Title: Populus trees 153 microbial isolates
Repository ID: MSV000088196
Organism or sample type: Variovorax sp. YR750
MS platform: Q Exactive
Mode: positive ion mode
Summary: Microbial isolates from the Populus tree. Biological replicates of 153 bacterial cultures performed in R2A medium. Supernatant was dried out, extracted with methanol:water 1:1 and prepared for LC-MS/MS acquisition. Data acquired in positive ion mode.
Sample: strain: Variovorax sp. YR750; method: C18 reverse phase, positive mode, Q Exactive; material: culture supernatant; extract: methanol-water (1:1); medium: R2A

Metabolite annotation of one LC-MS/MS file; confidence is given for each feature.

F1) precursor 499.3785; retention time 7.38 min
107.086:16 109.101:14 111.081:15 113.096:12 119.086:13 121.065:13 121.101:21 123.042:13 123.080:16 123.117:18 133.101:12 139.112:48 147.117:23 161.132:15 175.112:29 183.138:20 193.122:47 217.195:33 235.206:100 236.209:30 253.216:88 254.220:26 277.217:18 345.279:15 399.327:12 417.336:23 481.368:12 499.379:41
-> Composition C32H51O4+; not identified further.
Annotated peaks: 107.086 C8H11+ | 109.101 C8H13+ | 111.081 C7H11O+ | 113.096 C7H13O+ | 119.086 C9H11+ | 121.065 C8H9O+ | 121.101 C9H13+ | 123.080 C8H11O+ | 123.117 C9H15+ | 133.101 C10H13+ | 139.112 C9H15O+ | 147.117 C11H15+ | 161.132 C12H17+ | 175.112 C12H15O+ | 183.138 C11H19O2+ | 193.122 C12H17O2+ | 217.195 C16H25+ | 235.206 C16H27O+ | 253.216 C16H29O2+ | 277.217 C18H29O2+ | 345.279 C23H37O2+ | 399.327 C27H43O2+ | 417.336 C27H45O3+ (C5H6O lost) | 481.368 C32H49O3+ (H2O lost) | 499.379 C32H51O4+ (precursor)

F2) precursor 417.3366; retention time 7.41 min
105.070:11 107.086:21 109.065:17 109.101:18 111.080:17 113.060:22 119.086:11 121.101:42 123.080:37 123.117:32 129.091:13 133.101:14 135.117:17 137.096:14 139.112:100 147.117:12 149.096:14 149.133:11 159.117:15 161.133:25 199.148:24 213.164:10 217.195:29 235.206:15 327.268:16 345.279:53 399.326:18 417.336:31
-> Composition C27H45O3+; not identified further. Co-elutes with F1, which gives this ion as a fragment: possibly formed in the source.
Annotated peaks: 105.070 C8H9+ | 107.086 C8H11+ | 109.065 C7H9O+ | 109.101 C8H13+ | 111.080 C7H11O+ | 113.060 C6H9O2+ | 119.086 C9H11+ | 121.101 C9H13+ | 123.080 C8H11O+ | 123.117 C9H15+ | 129.091 C7H13O2+ | 133.101 C10H13+ | 135.117 C10H15+ | 137.096 C9H13O+ | 139.112 C9H15O+ | 147.117 C11H15+ | 149.096 C10H13O+ | 149.133 C11H17+ | 159.117 C12H15+ | 161.133 C12H17+ | 199.148 C15H19+ | 213.164 C16H21+ | 217.195 C16H25+ | 235.206 C16H27O+ | 327.268 C23H35O+ (C4H10O2 lost) | 345.279 C23H37O2+ (C4H8O lost) | 399.326 C27H43O2+ (H2O lost) | 417.336 C27H45O3+ (precursor)

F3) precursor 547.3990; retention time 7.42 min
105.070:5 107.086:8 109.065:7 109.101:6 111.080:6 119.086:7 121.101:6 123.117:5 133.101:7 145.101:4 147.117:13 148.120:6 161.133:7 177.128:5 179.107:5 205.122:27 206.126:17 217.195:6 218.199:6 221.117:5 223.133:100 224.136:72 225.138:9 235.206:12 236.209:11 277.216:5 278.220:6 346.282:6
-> Composition C33H55O6+; not identified further.
Annotated peaks: 105.070 C8H9+ | 107.086 C8H11+ | 109.065 C7H9O+ | 109.101 C8H13+ | 111.080 C7H11O+ | 119.086 C9H11+ | 121.101 C9H13+ | 123.117 C9H15+ | 133.101 C10H13+ | 145.101 C11H13+ | 147.117 C11H15+ | 161.133 C12H17+ | 177.128 C12H17O+ | 179.107 C11H15O2+ | 205.122 C13H17O2+ | 217.195 C16H25+ | 221.117 C13H17O3+ | 223.133 C13H19O3+ | 235.206 C16H27O+ | 277.216 C18H29O2+
Structure candidates for C33H54O6 [M+H]+, most likely first: CC(=O)C(C)CC(C)C=CCC(C)C=CCCC=C(C)CCC(=O)CC(O)C(C)C1OC(=O)C(C)C(O)C1C: 10% | none of these: 90%

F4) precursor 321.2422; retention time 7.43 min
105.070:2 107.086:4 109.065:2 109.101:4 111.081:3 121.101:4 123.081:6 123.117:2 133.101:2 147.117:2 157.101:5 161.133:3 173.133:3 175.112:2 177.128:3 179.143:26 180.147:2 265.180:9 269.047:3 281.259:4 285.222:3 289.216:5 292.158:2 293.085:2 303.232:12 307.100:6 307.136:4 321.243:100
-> Composition C20H33O3+; not identified further.
Annotated peaks: 105.070 C8H9+ | 107.086 C8H11+ | 109.065 C7H9O+ | 109.101 C8H13+ | 111.081 C7H11O+ | 121.101 C9H13+ | 123.081 C8H11O+ | 123.117 C9H15+ | 133.101 C10H13+ | 147.117 C11H15+ | 157.101 C12H13+ | 161.133 C12H17+ | 173.133 C13H17+ | 175.112 C12H15O+ | 177.128 C12H17O+ | 179.143 C12H19O+ | 265.180 C16H25O3+ (C4H8 lost) | 285.222 C20H29O+ (2 H2O lost) | 289.216 C19H29O2+ (CH4O lost) | 303.232 C20H31O2+ (H2O lost) | 321.243 C20H33O3+ (precursor)

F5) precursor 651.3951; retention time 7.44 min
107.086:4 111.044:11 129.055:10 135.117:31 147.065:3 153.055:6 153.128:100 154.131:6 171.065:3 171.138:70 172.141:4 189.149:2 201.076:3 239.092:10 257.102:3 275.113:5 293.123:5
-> Composition C32H59O13+; not identified further.
Annotated peaks: 111.044 C6H7O2+ | 129.055 C6H9O3+ | 135.117 C10H15+ | 153.055 C8H9O3+ | 153.128 C10H17O+ | 171.138 C10H19O2+ | 239.092 C12H15O5+ | 275.113 C12H19O7+ | 293.123 C12H21O8+

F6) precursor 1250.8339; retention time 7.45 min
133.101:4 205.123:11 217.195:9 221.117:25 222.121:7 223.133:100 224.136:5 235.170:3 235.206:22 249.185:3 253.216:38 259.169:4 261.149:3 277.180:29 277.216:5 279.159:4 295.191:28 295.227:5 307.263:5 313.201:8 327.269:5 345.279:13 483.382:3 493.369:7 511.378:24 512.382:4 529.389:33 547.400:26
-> Not annotated.

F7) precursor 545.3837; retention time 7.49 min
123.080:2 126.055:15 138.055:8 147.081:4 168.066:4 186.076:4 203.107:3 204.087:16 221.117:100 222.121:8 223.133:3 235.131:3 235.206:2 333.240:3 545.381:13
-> Composition C33H53O6+; not identified further. Another ion of the same compound would help confirm this.
Annotated peaks: 221.117 C13H17O3+ | 545.381 C33H53O6+ (precursor)

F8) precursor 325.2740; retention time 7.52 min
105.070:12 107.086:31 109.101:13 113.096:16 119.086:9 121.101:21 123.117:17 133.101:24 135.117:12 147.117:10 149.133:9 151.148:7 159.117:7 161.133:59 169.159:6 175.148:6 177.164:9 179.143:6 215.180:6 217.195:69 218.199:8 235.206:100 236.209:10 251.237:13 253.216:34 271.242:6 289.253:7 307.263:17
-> Composition C20H37O3+; not identified further.
Annotated peaks: 105.070 C8H9+ | 107.086 C8H11+ | 109.101 C8H13+ | 113.096 C7H13O+ | 119.086 C9H11+ | 121.101 C9H13+ | 123.117 C9H15+ | 133.101 C10H13+ | 135.117 C10H15+ | 147.117 C11H15+ | 149.133 C11H17+ | 151.148 C11H19+ | 159.117 C12H15+ | 161.133 C12H17+ | 169.159 C11H21O+ | 175.148 C13H19+ | 177.164 C13H21+ | 179.143 C12H19O+ | 235.206 C16H27O+ (C4H10O2 lost) | 251.237 C17H31O+ (C3H6O2 lost) | 253.216 C16H29O2+ (C4H8O lost) | 271.242 C20H31+ (3 H2O lost) | 289.253 C20H33O+ (2 H2O lost) | 307.263 C20H35O2+ (H2O lost)

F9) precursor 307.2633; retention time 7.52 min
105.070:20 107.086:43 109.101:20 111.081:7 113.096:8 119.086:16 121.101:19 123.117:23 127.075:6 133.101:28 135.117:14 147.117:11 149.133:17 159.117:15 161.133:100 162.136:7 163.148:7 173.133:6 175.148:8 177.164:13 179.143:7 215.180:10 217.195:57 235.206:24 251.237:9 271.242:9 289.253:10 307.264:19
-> Composition C20H35O2+; not identified further. Co-elutes with F8, which gives this ion as a fragment: possibly formed in the source.
Annotated peaks: 105.070 C8H9+ | 107.086 C8H11+ | 109.101 C8H13+ | 111.081 C7H11O+ | 113.096 C7H13O+ | 119.086 C9H11+ | 121.101 C9H13+ | 123.117 C9H15+ | 127.075 C7H11O2+ | 133.101 C10H13+ | 135.117 C10H15+ | 147.117 C11H15+ | 149.133 C11H17+ | 159.117 C12H15+ | 161.133 C12H17+ | 163.148 C12H19+ | 175.148 C13H19+ | 177.164 C13H21+ | 179.143 C12H19O+ | 217.195 C16H25+ (C4H10O2 lost) | 235.206 C16H27O+ (C4H8O lost) | 251.237 C17H31O+ (C3H4O lost) | 271.242 C20H31+ (2 H2O lost) | 289.253 C20H33O+ (H2O lost) | 307.264 C20H35O2+ (precursor)

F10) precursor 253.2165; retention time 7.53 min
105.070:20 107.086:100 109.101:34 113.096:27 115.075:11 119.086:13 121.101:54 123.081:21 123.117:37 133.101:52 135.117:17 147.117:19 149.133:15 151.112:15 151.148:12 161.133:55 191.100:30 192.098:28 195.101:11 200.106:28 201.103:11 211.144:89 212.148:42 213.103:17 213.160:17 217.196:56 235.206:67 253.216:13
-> Composition C16H29O2+; not identified further. Another ion of the same compound would help confirm this.
Annotated peaks: 105.070 C8H9+ | 107.086 C8H11+ | 109.101 C8H13+ | 113.096 C7H13O+ | 115.075 C6H11O2+ | 119.086 C9H11+ | 121.101 C9H13+ | 123.081 C8H11O+ | 123.117 C9H15+ | 133.101 C10H13+ | 135.117 C10H15+ | 149.133 C11H17+ | 151.112 C10H15O+ | 151.148 C11H19+ | 217.196 C16H25+ (2 H2O lost) | 235.206 C16H27O+ (H2O lost) | 253.216 C16H29O2+ (precursor)

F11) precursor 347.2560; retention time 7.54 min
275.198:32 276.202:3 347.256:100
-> Composition C20H36NaO3+; not identified further. Possibly formed in the source.
Annotated peaks: 275.198 C16H28NaO2+ (C4H8O lost) | 347.256 C20H36NaO3+ (precursor)

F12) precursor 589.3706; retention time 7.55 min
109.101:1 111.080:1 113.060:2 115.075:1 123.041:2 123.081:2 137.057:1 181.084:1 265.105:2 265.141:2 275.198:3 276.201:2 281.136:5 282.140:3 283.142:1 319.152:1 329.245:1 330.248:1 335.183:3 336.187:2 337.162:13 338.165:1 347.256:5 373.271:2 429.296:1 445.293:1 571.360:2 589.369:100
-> C32H54NaO8+; most likely C32H54O8 as [M+Na]+. No structure assigned.
Annotated peaks: 109.101 C8H13+ | 111.080 C7H11O+ | 113.060 C6H9O2+ | 115.075 C6H11O2+ | 123.041 C5H8NaO2+ | 123.081 C8H11O+ | 137.057 C6H10NaO2+ | 181.084 C8H14NaO3+ | 265.105 C12H18NaO5+ | 265.141 C13H22NaO4+ | 275.198 C16H28NaO2+ | 281.136 C13H22NaO5+ | 282.140 C22H18+• | 319.152 C16H24NaO5+ | 329.245 C20H34NaO2+ | 335.183 C17H28NaO5+ | 337.162 C16H26NaO6+ | 347.256 C20H36NaO3+ | 373.271 C22H38NaO3+ | 429.296 C25H42NaO4+ | 445.293 C25H42NaO5+ | 571.360 C32H52NaO7+ (H2O lost) | 589.369 C32H54NaO8+ (precursor)

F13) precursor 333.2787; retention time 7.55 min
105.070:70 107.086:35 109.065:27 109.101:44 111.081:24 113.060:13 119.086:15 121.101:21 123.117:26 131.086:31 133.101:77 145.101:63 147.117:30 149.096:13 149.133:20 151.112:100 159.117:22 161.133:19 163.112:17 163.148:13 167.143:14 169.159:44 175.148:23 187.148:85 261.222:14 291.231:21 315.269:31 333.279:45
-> Composition C22H37O2+; not identified further.
Annotated peaks: 105.070 C8H9+ | 107.086 C8H11+ | 109.065 C7H9O+ | 109.101 C8H13+ | 111.081 C7H11O+ | 113.060 C6H9O2+ | 119.086 C9H11+ | 121.101 C9H13+ | 123.117 C9H15+ | 131.086 C10H11+ | 133.101 C10H13+ | 145.101 C11H13+ | 147.117 C11H15+ | 149.096 C10H13O+ | 149.133 C11H17+ | 151.112 C10H15O+ | 159.117 C12H15+ | 161.133 C12H17+ | 163.112 C11H15O+ | 163.148 C12H19+ | 167.143 C11H19O+ | 169.159 C11H21O+ | 175.148 C13H19+ | 187.148 C14H19+ | 261.222 C18H29O+ (C4H8O lost) | 315.269 C22H35O+ (H2O lost) | 333.279 C22H37O2+ (precursor)

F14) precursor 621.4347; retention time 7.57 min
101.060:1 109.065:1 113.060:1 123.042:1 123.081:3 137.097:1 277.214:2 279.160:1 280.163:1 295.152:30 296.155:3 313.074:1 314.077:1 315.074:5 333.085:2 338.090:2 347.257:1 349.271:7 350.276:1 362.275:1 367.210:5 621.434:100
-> Unknown.

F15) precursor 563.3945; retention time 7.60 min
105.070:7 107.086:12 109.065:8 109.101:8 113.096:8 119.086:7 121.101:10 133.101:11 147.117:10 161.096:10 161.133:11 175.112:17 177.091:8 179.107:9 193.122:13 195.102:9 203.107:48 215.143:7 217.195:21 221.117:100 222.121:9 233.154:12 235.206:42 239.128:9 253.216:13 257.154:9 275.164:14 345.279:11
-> Composition C33H55O7+; not identified further.
Annotated peaks: 105.070 C8H9+ | 107.086 C8H11+ | 109.065 C7H9O+ | 109.101 C8H13+ | 113.096 C7H13O+ | 119.086 C9H11+ | 121.101 C9H13+ | 133.101 C10H13+ | 147.117 C11H15+ | 161.096 C11H13O+ | 161.133 C12H17+ | 175.112 C12H15O+ | 177.091 C11H13O2+ | 179.107 C11H15O2+ | 193.122 C12H17O2+ | 195.102 C11H15O3+ | 203.107 C13H15O2+ | 215.143 C15H19O+ | 217.195 C16H25+ | 221.117 C13H17O3+ | 233.154 C15H21O2+ | 235.206 C16H27O+ | 239.128 C13H19O4+ | 253.216 C16H29O2+ | 257.154 C17H21O2+ | 275.164 C17H23O3+ | 345.279 C23H37O2+

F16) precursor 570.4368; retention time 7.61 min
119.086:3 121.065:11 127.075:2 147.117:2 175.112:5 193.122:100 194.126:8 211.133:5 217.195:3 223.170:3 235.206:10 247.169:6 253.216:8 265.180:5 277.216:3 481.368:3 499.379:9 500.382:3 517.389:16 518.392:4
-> C32H60NO7+; most likely C32H56O7 as [M+NH4]+. No structure assigned.
Annotated peaks: 121.065 C8H9O+ | 175.112 C12H15O+ | 193.122 C12H17O2+ | 211.133 C12H19O3+ | 235.206 C16H27O+ | 247.169 C16H23O2+ | 253.216 C16H29O2+ | 265.180 C16H25O3+ | 499.379 C32H51O4+ (H9NO3 lost) | 517.389 C32H53O5+ (2 H2O + NH3 lost)

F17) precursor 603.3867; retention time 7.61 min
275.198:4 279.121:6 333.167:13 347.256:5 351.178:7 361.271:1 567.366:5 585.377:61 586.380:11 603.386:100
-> C33H56NaO8+; most likely C33H56O8 as [M+Na]+. No structure assigned.
Annotated peaks: 275.198 C16H28NaO2+ | 279.121 C13H20NaO5+ | 333.167 C17H26NaO5+ | 347.256 C20H36NaO3+ | 351.178 C17H28NaO6+ | 585.377 C33H54NaO7+ (H2O lost) | 603.386 C33H56NaO8+ (precursor)

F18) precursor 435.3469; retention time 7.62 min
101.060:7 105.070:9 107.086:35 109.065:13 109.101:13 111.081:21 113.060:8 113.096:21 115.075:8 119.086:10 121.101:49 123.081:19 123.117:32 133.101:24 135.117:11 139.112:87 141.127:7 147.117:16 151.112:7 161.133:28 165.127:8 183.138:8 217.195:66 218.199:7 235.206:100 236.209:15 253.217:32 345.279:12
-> Composition C27H47O4+; not identified further.
Annotated peaks: 101.060 C5H9O2+ | 105.070 C8H9+ | 107.086 C8H11+ | 109.065 C7H9O+ | 109.101 C8H13+ | 111.081 C7H11O+ | 113.060 C6H9O2+ | 113.096 C7H13O+ | 115.075 C6H11O2+ | 119.086 C9H11+ | 121.101 C9H13+ | 123.081 C8H11O+ | 123.117 C9H15+ | 133.101 C10H13+ | 135.117 C10H15+ | 139.112 C9H15O+ | 141.127 C9H17O+ | 147.117 C11H15+ | 151.112 C10H15O+ | 161.133 C12H17+ | 165.127 C11H17O+ | 183.138 C11H19O2+ | 217.195 C16H25+ | 235.206 C16H27O+ | 253.217 C16H29O2+ | 345.279 C23H37O2+ (C4H10O2 lost)

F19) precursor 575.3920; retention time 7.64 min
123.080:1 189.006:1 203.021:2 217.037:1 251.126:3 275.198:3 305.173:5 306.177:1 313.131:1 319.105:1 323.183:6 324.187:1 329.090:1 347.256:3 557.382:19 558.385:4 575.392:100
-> C32H56NaO7+; most likely C32H56O7 as [M+Na]+. No structure assigned.
Annotated peaks: 251.126 C12H20NaO4+ | 275.198 C16H28NaO2+ | 305.173 C16H26NaO4+ | 323.183 C16H28NaO5+ | 347.256 C20H36NaO3+ | 557.382 C32H54NaO6+ (H2O lost) | 575.392 C32H56NaO7+ (precursor)

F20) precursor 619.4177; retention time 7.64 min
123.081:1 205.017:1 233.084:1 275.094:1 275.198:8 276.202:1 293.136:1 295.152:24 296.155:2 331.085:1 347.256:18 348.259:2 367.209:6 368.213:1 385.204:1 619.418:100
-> C34H60NaO8+; most likely C34H60O8 as [M+Na]+. No structure assigned.
Annotated peaks: 275.198 C16H28NaO2+ | 295.152 C14H24NaO5+ | 347.256 C20H36NaO3+ | 367.209 C18H32NaO6+ | 619.418 C34H60NaO8+ (precursor)

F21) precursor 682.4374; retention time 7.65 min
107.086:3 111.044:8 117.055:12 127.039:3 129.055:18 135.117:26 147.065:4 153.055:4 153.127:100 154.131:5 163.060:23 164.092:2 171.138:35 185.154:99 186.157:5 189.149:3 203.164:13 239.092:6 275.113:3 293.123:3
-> C33H64NO13+; most likely C33H60O13 as [M+NH4]+. No structure assigned.
Annotated peaks: 111.044 C6H7O2+ | 117.055 C5H9O3+ | 129.055 C6H9O3+ | 135.117 C10H15+ | 147.065 C6H11O4+ | 153.055 C8H9O3+ | 153.127 C10H17O+ | 163.060 C6H11O5+ | 171.138 C10H19O2+ | 185.154 C11H21O2+ | 203.164 C11H23O3+ | 239.092 C12H15O5+

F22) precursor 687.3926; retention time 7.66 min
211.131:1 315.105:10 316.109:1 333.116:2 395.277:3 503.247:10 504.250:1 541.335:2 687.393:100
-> C33H60NaO13+; most likely C33H60O13 as [M+Na]+. No structure assigned.
Annotated peaks: 211.131 C10H20NaO3+ | 315.105 C12H20NaO8+ | 333.116 C12H22NaO9+ | 395.277 C21H40NaO5+ | 503.247 C22H40NaO11+ | 541.335 C27H50NaO9+ | 687.393 C33H60NaO13+ (precursor)
Structure candidates for C33H60O13 [M+Na]+, most likely first: CCCCCCCCC(CC(=O)O)OC(=O)CC(CCCCCCC)OC1OC(C)C(O)C(O)C1OC1OC(C)C(O)C(O)C1O (in silico): 14% | CCCCCCCC(CC(=O)OC)OC(=O)CC(CCCCCCC)OC1OC(C)C(O)C(O)C1OC1OC(C)C(O)C(O)C1O (in silico): 5% | none of these: 81%
